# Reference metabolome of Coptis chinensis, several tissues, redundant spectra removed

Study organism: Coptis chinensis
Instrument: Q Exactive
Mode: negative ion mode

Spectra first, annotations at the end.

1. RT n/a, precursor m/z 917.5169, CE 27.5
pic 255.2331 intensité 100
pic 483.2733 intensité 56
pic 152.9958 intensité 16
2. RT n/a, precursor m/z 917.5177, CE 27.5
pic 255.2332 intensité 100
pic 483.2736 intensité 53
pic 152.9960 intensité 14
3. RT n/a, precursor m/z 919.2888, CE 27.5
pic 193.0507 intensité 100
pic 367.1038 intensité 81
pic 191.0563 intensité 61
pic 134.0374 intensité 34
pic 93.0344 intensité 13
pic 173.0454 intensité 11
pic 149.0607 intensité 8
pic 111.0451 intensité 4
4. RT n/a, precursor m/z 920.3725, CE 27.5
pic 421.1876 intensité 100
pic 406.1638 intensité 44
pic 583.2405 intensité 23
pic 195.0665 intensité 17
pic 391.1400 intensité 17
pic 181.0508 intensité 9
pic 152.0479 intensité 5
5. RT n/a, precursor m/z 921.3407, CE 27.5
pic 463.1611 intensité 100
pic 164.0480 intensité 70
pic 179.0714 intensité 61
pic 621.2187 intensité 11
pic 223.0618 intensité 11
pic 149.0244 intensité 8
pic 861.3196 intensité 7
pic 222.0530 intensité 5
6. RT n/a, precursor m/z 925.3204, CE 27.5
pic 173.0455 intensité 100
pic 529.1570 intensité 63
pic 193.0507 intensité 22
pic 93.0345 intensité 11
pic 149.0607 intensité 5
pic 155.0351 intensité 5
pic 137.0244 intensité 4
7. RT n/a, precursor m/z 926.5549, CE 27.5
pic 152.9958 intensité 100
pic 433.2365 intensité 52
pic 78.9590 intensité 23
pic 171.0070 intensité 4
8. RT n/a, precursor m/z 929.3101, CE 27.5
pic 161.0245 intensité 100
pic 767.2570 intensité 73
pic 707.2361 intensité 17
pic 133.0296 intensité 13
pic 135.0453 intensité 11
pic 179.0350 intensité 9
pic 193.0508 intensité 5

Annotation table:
1 (917.5169): No confident match or formula.
2 (917.5177): Not annotated.
3 (919.2888): No confident match or formula.
4 (920.3725): Unassigned.
5 (921.3407): No annotation.
6 (925.3204): Unassigned.
7 (926.5549): Not annotated.
8 (929.3101): No annotation.
